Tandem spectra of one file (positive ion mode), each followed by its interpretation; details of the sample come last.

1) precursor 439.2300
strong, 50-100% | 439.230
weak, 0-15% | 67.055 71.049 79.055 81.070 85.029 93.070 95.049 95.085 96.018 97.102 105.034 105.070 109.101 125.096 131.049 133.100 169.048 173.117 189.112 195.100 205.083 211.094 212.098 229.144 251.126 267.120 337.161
Ion C21H36NaO8+, likely [M+Na]+ of C21H36O8; structure open. (p = 0.93). Retention time: 4.1 min.
Peak assignments: 439.230 = precursor | 337.161 = C16H26NaO6+ | 267.120 = C12H20NaO5+ | 251.126 = C12H20NaO4+ | 229.144 = C12H21O4+ | 211.094 = C9H16NaO4+ | 205.083 = C10H14NaO3+ | 195.100 = C9H16NaO3+ | 189.112 = C9H17O4+ | 173.117 = C9H17O3+ | 169.048 = C6H10NaO4+ | 133.100 = C10H13+ | 131.049 = C9H7O+ | 125.096 = C8H13O+ | 109.101 = C8H13+ | 105.070 = C8H9+ | 105.034 = C7H5O+ | 97.102 = C7H13+ | 95.085 = C7H11+ | 95.049 = C6H7O+ | 93.070 = C7H9+ | 85.029 = C4H5O2+ | 81.070 = C6H9+ | 79.055 = C6H7+ | 71.049 = C4H7O+ | 67.055 = C5H7+

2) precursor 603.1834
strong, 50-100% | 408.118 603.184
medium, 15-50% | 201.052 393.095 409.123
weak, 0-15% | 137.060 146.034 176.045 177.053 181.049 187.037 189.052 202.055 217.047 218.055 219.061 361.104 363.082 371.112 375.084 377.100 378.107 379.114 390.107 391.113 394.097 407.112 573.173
Ion C31H32NaO11+, likely [M+Na]+ of C31H32O11; structure open. Likely class: 2-arylbenzofuran flavonoids. (p = 0.98). Retention time: 3.7 min.
Chance of each structure for C31H32O11 [M+Na]+: 0.16 COc1cc(C(=O)C(CO)Oc2c(OC)cc(C3Oc4c(OC)cc(C=CC=O)cc4C3CO)cc2OC)ccc1O (in silico) | 0.84 none of these
Peak assignments: 603.184 = precursor | 379.114 = C20H20NaO6+ | 378.107 = C20H19NaO6+• | 201.052 = C10H10NaO3+ | 189.052 = C9H10NaO3+ | 187.037 = C9H8NaO3+ | 177.053 = C8H10NaO3+

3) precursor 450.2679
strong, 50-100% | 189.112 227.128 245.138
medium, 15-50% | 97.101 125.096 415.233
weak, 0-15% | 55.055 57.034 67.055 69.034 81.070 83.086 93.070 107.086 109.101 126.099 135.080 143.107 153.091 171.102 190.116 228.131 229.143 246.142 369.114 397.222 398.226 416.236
Tentative composition C21H40NO9+. Retention time: 3.9 min.
Peak assignments: 415.233 = C21H35O8+ (loss of H2O + NH3) | 397.222 = C21H33O7+ (loss of 2 H2O + NH3) | 245.138 = C12H21O5+ | 227.128 = C12H19O4+ | 189.112 = C9H17O4+ | 171.102 = C9H15O3+ | 153.091 = C9H13O2+ | 135.080 = C9H11O+ | 125.096 = C8H13O+ | 109.101 = C8H13+ | 107.086 = C8H11+ | 97.101 = C7H13+ | 83.086 = C6H11+ | 67.055 = C5H7+ | 55.055 = C4H7+

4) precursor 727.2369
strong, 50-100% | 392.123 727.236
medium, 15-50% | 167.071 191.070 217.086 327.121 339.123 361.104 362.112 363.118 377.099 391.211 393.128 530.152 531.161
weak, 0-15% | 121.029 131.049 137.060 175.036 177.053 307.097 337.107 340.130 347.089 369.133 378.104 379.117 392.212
Ion C38H40NaO13+, likely [M+Na]+ of C38H40O13; structure open. (p = 0.95). Retention time: 4.0 min.
Peak assignments: 727.236 = precursor | 377.099 = C20H18NaO6+ | 361.104 = C20H18NaO5+ | 337.107 = C20H17O5+ | 307.097 = C19H15O4+ | 217.086 = C13H13O3+ | 191.070 = C11H11O3+ | 177.053 = C8H10NaO3+ | 175.036 = C8H8NaO3+ | 167.071 = C9H11O3+ | 137.060 = C8H9O2+ | 131.049 = C9H7O+ | 121.029 = C7H5O2+

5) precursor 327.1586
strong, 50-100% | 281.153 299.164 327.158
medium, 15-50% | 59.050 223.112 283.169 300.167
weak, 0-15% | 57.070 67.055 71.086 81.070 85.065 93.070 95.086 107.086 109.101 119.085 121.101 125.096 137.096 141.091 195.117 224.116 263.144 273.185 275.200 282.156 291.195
The ion is C20H23O4+. (p = 1.00). Retention time: 4.2 min.
Peak assignments: 327.158 = precursor | 299.164 = C19H23O3+ (loss of CO) | 283.169 = C19H23O2+ (loss of CO2) | 281.153 = C19H21O2+ (loss of CH2O2) | 263.144 = C19H19O+ (loss of CH2O2 + H2O) | 223.112 = C16H15O+ | 195.117 = C15H15+ | 141.091 = C8H13O2+ | 137.096 = C9H13O+ | 125.096 = C8H13O+ | 121.101 = C9H13+ | 119.085 = C9H11+ | 109.101 = C8H13+ | 107.086 = C8H11+ | 95.086 = C7H11+ | 93.070 = C7H9+ | 85.065 = C5H9O+ | 81.070 = C6H9+ | 71.086 = C5H11+ | 67.055 = C5H7+ | 59.050 = C3H7O+ | 57.070 = C4H9+

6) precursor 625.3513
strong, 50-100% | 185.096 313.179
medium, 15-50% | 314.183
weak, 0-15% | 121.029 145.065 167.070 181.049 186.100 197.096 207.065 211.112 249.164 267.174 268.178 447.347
The ion is C40H49O6+. (p = 0.97). Retention time: 4.0 min.
Peak assignments: 313.179 = C20H25O3+ | 267.174 = C19H23O+ | 211.112 = C15H15O+ | 197.096 = C14H13O+ | 185.096 = C13H13O+

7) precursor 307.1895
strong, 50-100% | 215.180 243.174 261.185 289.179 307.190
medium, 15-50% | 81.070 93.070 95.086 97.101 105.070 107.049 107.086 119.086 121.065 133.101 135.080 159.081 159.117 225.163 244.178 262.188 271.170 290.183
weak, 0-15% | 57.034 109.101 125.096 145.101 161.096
The ion is C18H27O4+. (p = 1.00). Retention time: 3.8 min.
Peak assignments: 307.190 = precursor | 289.179 = C18H25O3+ (loss of H2O) | 271.170 = C18H23O2+ (loss of 2 H2O) | 261.185 = C17H25O2+ (loss of CH2O2) | 243.174 = C17H23O+ (loss of CH2O2 + H2O) | 225.163 = C17H21+ (loss of CH6O4) | 215.180 = C16H23+ (loss of C2H4O4) | 161.096 = C11H13O+ | 159.117 = C12H15+ | 159.081 = C11H11O+ | 145.101 = C11H13+ | 135.080 = C9H11O+ | 133.101 = C10H13+ | 125.096 = C8H13O+ | 121.065 = C8H9O+ | 119.086 = C9H11+ | 109.101 = C8H13+ | 107.086 = C8H11+ | 107.049 = C7H7O+ | 105.070 = C8H9+ | 97.101 = C7H13+ | 95.086 = C7H11+ | 93.070 = C7H9+ | 81.070 = C6H9+ | 57.034 = C3H5O+

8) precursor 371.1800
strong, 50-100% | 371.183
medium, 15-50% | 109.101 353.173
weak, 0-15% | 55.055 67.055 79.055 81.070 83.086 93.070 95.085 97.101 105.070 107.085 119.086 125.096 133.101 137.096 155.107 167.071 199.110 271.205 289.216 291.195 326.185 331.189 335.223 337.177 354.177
Ion C20H28NaO5+, likely [M+Na]+ of C20H28O5; structure open. (p = 0.96). Retention time: 4.2 min.
Peak assignments: 371.183 = precursor | 353.173 = C20H26NaO4+ (loss of H2O) | 326.185 = C19H27NaO3+• | 199.110 = C12H16NaO+ | 167.071 = C9H11O3+ | 155.107 = C9H15O2+ | 137.096 = C9H13O+ | 133.101 = C10H13+ | 125.096 = C8H13O+ | 119.086 = C9H11+ | 109.101 = C8H13+ | 107.085 = C8H11+ | 105.070 = C8H9+ | 97.101 = C7H13+ | 95.085 = C7H11+ | 93.070 = C7H9+ | 83.086 = C6H11+ | 81.070 = C6H9+ | 79.055 = C6H7+ | 67.055 = C5H7+ | 55.055 = C4H7+

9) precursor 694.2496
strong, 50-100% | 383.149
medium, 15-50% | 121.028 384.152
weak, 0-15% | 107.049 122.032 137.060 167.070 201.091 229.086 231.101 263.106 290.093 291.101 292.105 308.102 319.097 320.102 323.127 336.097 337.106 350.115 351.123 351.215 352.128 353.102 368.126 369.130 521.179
Ion C36H40NO13+, likely [M+NH4]+ of C36H36O13; structure open. (p = 0.93). Retention time: 3.7 min.
Peak assignments: 383.149 = C22H23O6+ | 351.123 = C21H19O5+ | 323.127 = C20H19O4+ | 319.097 = C20H15O4+ | 291.101 = C19H15O3+ | 231.101 = C14H15O3+ | 229.086 = C14H13O3+ | 167.070 = C9H11O3+ | 121.028 = C7H5O2+ | 107.049 = C7H7O+

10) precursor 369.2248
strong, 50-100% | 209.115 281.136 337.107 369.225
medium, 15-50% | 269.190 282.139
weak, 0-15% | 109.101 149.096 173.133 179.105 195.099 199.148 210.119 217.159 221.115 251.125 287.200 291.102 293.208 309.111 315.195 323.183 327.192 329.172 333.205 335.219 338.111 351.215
Ion C18H34NaO6+, likely [M+Na]+ of C18H34O6; structure open. (p = 0.97). Retention time: 4.0 min.
Peak assignments: 369.225 = precursor | 351.215 = C18H32NaO5+ (loss of H2O) | 323.183 = C16H28NaO5+ (loss of C2H6O) | 293.208 = C16H30NaO3+ (loss of C2H4O3) | 281.136 = C13H22NaO5+ (loss of C5H12O) | 251.125 = C12H20NaO4+ | 221.115 = C11H18NaO3+ | 217.159 = C15H21O+ | 209.115 = C10H18NaO3+ | 199.148 = C15H19+ | 195.099 = C9H16NaO3+ | 179.105 = C9H16NaO2+ | 173.133 = C13H17+ | 149.096 = C10H13O+ | 109.101 = C8H13+

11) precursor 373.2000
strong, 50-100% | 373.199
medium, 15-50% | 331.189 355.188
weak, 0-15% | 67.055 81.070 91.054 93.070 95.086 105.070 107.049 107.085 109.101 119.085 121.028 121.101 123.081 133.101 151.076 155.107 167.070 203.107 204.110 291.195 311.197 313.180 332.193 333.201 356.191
The ion is C20H30NaO5+. (p = 0.99). Retention time: 4.0 min.
Peak assignments: 373.199 = precursor | 355.188 = C20H28NaO4+ (loss of H2O) | 311.197 = C19H28NaO2+ (loss of CH2O3) | 203.107 = C13H15O2+ | 167.070 = C9H11O3+ | 155.107 = C9H15O2+ | 151.076 = C9H11O2+ | 133.101 = C10H13+ | 123.081 = C8H11O+ | 121.101 = C9H13+ | 121.028 = C7H5O2+ | 119.085 = C9H11+ | 109.101 = C8H13+ | 107.085 = C8H11+ | 107.049 = C7H7O+ | 105.070 = C8H9+ | 95.086 = C7H11+ | 93.070 = C7H9+ | 91.054 = C7H7+ | 81.070 = C6H9+ | 67.055 = C5H7+

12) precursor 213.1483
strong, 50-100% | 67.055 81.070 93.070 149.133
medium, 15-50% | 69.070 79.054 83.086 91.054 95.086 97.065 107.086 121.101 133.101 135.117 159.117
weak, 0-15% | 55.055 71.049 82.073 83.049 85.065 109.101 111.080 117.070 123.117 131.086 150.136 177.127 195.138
The ion is C12H21O3+. (p = 1.00). Retention time: 3.8 min.
Peak assignments: 195.138 = C12H19O2+ (loss of H2O) | 177.127 = C12H17O+ (loss of 2 H2O) | 159.117 = C12H15+ (loss of 3 H2O) | 149.133 = C11H17+ (loss of CH2O2 + H2O) | 135.117 = C10H15+ (loss of C2H6O3) | 133.101 = C10H13+ (loss of C2H8O3) | 131.086 = C10H11+ (loss of C2H10O3) | 123.117 = C9H15+ (loss of C3H6O3) | 121.101 = C9H13+ (loss of C3H8O3) | 117.070 = C9H9+ (loss of C3H12O3) | 111.080 = C7H11O+ | 109.101 = C8H13+ | 107.086 = C8H11+ | 97.065 = C6H9O+ | 95.086 = C7H11+ | 93.070 = C7H9+ | 91.054 = C7H7+ | 85.065 = C5H9O+ | 83.086 = C6H11+ | 83.049 = C5H7O+ | 81.070 = C6H9+ | 79.054 = C6H7+ | 71.049 = C4H7O+ | 69.070 = C5H9+ | 67.055 = C5H7+ | 55.055 = C4H7+

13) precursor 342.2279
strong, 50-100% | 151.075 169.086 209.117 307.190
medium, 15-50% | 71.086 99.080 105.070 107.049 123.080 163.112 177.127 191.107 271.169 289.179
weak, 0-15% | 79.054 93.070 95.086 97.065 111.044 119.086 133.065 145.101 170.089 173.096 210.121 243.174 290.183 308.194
Ion C18H32NO5+, likely [M+NH4]+ of C18H28O5; structure open. (p = 0.98). Retention time: 3.9 min.
Peak assignments: 307.190 = C18H27O4+ (loss of H2O + NH3) | 289.179 = C18H25O3+ (loss of 2 H2O + NH3) | 271.169 = C18H23O2+ (loss of H9NO3) | 243.174 = C17H23O+ (loss of CH9NO4) | 209.117 = C12H17O3+ | 177.127 = C12H17O+ | 173.096 = C12H13O+ | 169.086 = C9H13O3+ | 163.112 = C11H15O+ | 151.075 = C9H11O2+ | 145.101 = C11H13+ | 133.065 = C9H9O+ | 123.080 = C8H11O+ | 119.086 = C9H11+ | 111.044 = C6H7O2+ | 107.049 = C7H7O+ | 105.070 = C8H9+ | 99.080 = C6H11O+ | 97.065 = C6H9O+ | 95.086 = C7H11+ | 93.070 = C7H9+ | 79.054 = C6H7+ | 71.086 = C5H11+

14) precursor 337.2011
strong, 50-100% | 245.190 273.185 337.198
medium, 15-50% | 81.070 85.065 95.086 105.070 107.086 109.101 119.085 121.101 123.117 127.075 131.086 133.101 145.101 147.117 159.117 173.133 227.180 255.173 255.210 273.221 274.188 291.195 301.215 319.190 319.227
Ion C19H29O5+, likely [M+H]+ of C19H28O5; structure open. (p = 0.94). Retention time: 3.9 min.
Peak assignments: 337.198 = precursor | 319.190 = C19H27O4+ (loss of H2O) | 291.195 = C18H27O3+ (loss of CH2O2) | 273.185 = C18H25O2+ (loss of CH2O2 + H2O) | 255.173 = C18H23O+ (loss of CH6O4) | 245.190 = C17H25O+ (loss of C2H4O4) | 227.180 = C17H23+ | 173.133 = C13H17+ | 159.117 = C12H15+ | 147.117 = C11H15+ | 145.101 = C11H13+ | 133.101 = C10H13+ | 131.086 = C10H11+ | 127.075 = C7H11O2+ | 123.117 = C9H15+ | 121.101 = C9H13+ | 119.085 = C9H11+ | 109.101 = C8H13+ | 107.086 = C8H11+ | 105.070 = C8H9+ | 95.086 = C7H11+ | 85.065 = C5H9O+ | 81.070 = C6H9+

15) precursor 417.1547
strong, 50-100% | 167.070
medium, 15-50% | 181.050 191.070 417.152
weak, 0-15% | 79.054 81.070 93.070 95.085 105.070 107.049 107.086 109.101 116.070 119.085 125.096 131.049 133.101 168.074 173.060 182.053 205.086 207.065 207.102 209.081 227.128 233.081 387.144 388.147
The ion is C22H25O8+. (p = 0.93). Retention time: 3.8 min.
Peak assignments: 417.152 = precursor | 387.144 = C21H23O7+ (loss of CH2O) | 233.081 = C13H13O4+ | 227.128 = C12H19O4+ | 209.081 = C11H13O4+ | 207.102 = C12H15O3+ | 207.065 = C11H11O4+ | 205.086 = C12H13O3+ | 191.070 = C11H11O3+ | 181.050 = C9H9O4+ | 173.060 = C11H9O2+ | 167.070 = C9H11O3+ | 131.049 = C9H7O+ | 119.085 = C9H11+ | 109.101 = C8H13+ | 107.086 = C8H11+ | 107.049 = C7H7O+ | 105.070 = C8H9+ | 95.085 = C7H11+ | 93.070 = C7H9+ | 81.070 = C6H9+ | 79.054 = C6H7+

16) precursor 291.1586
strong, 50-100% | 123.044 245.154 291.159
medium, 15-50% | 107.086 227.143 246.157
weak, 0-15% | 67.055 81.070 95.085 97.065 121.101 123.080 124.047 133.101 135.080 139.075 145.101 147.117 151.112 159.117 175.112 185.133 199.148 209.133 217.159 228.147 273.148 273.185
The ion is C17H23O4+. (p = 0.99). Retention time: 3.7 min.
Peak assignments: 291.159 = precursor | 273.148 = C17H21O3+ (loss of H2O) | 245.154 = C16H21O2+ (loss of CH2O2) | 227.143 = C16H19O+ (loss of CH2O2 + H2O) | 217.159 = C15H21O+ (loss of C2H2O3) | 209.133 = C16H17+ (loss of CH6O4) | 199.148 = C15H19+ (loss of C2H4O4) | 185.133 = C14H17+ | 175.112 = C12H15O+ | 159.117 = C12H15+ | 151.112 = C10H15O+ | 147.117 = C11H15+ | 145.101 = C11H13+ | 139.075 = C8H11O2+ | 135.080 = C9H11O+ | 133.101 = C10H13+ | 123.080 = C8H11O+ | 123.044 = C7H7O2+ | 121.101 = C9H13+ | 107.086 = C8H11+ | 97.065 = C6H9O+ | 67.055 = C5H7+

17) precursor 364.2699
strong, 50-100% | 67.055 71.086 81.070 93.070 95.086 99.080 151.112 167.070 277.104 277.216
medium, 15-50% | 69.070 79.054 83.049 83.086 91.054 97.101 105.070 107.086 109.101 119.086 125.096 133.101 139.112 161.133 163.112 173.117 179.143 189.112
Ion C18H38NO6+, likely [M+NH4]+ of C18H34O6; structure open. Likely class: Fatty Acyls. (p = 0.93). Retention time: 4.0 min.
Peak assignments: 189.112 = C9H17O4+ | 179.143 = C12H19O+ | 173.117 = C9H17O3+ | 167.070 = C9H11O3+ | 163.112 = C11H15O+ | 161.133 = C12H17+ | 151.112 = C10H15O+ | 139.112 = C9H15O+ | 133.101 = C10H13+ | 125.096 = C8H13O+ | 119.086 = C9H11+ | 109.101 = C8H13+ | 107.086 = C8H11+ | 105.070 = C8H9+ | 99.080 = C6H11O+ | 97.101 = C7H13+ | 95.086 = C7H11+ | 93.070 = C7H9+ | 91.054 = C7H7+ | 83.086 = C6H11+ | 83.049 = C5H7O+ | 81.070 = C6H9+ | 79.054 = C6H7+ | 71.086 = C5H11+ | 69.070 = C5H9+ | 67.055 = C5H7+

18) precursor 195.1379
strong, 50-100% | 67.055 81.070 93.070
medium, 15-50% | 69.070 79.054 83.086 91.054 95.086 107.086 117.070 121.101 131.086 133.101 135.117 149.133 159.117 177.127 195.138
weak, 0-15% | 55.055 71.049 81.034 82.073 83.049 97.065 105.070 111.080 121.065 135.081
The ion is C12H19O2+. (p = 1.00). Retention time: 3.8 min.
Peak assignments: 195.138 = precursor | 177.127 = C12H17O+ (loss of H2O) | 159.117 = C12H15+ (loss of 2 H2O) | 149.133 = C11H17+ (loss of CH2O2) | 135.117 = C10H15+ (loss of C2H4O2) | 135.081 = C9H11O+ (loss of C3H8O) | 133.101 = C10H13+ (loss of C2H6O2) | 131.086 = C10H11+ (loss of C2H8O2) | 121.101 = C9H13+ (loss of C3H6O2) | 121.065 = C8H9O+ (loss of C4H10O) | 117.070 = C9H9+ (loss of C3H10O2) | 111.080 = C7H11O+ (loss of C5H8O) | 107.086 = C8H11+ (loss of C4H8O2) | 105.070 = C8H9+ (loss of C4H10O2) | 97.065 = C6H9O+ (loss of C6H10O) | 95.086 = C7H11+ | 93.070 = C7H9+ | 91.054 = C7H7+ | 83.086 = C6H11+ | 83.049 = C5H7O+ | 81.070 = C6H9+ | 81.034 = C5H5O+ | 79.054 = C6H7+ | 71.049 = C4H7O+ | 69.070 = C5H9+ | 67.055 = C5H7+ | 55.055 = C4H7+

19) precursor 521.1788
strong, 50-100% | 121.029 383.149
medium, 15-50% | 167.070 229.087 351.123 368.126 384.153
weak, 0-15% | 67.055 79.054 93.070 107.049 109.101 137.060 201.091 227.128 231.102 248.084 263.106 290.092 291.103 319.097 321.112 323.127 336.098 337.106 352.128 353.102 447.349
The ion is C29H29O9+. (p = 0.93). Retention time: 4.0 min.
Peak assignments: 383.149 = C22H23O6+ | 368.126 = C21H20O6+• | 353.102 = C20H17O6+ | 351.123 = C21H19O5+ | 337.106 = C20H17O5+ | 323.127 = C20H19O4+ | 319.097 = C20H15O4+ | 291.103 = C19H15O3+ | 263.106 = C18H15O2+ | 231.102 = C14H15O3+ | 229.087 = C14H13O3+ | 201.091 = C13H13O2+ | 167.070 = C9H11O3+ | 137.060 = C8H9O2+ | 121.029 = C7H5O2+ | 107.049 = C7H7O+

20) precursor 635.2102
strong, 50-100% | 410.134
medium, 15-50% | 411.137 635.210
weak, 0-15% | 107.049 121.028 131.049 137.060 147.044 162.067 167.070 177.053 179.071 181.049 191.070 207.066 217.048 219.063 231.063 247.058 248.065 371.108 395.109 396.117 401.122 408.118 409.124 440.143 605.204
Ion C32H36NaO12+, likely [M+Na]+ of C32H36O12; structure open. (p = 0.96). Retention time: 3.7 min.
Chance of each structure for C32H36O12 [M+Na]+: 0.15 COc1cc(C2OCC3C(c4cc(OC)c(OC(CO)C(=O)c5cc(OC)c(O)c(OC)c5)c(OC)c4)OCC23)ccc1O (in silico) | 0.03 COc1cc(C2OCC3C(c4cc(OC)c(OC(CO)C(=O)c5ccc(OC)c(O)c5OC)c(OC)c4)OCC23)ccc1O (in silico) | 0.82 none of these
Peak assignments: 635.210 = precursor | 409.124 = C21H22NaO7+ | 395.109 = C20H20NaO7+ | 247.058 = C11H12NaO5+ | 231.063 = C11H12NaO4+ | 217.048 = C10H10NaO4+ | 177.053 = C8H10NaO3+ | 167.070 = C9H11O3+ | 137.060 = C8H9O2+ | 121.028 = C7H5O2+

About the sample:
Instrument: Q Exactive
Material: bedding
Run type: medium control
Project: ONR RatStudy
Tags: Sleep Deprivation
Repository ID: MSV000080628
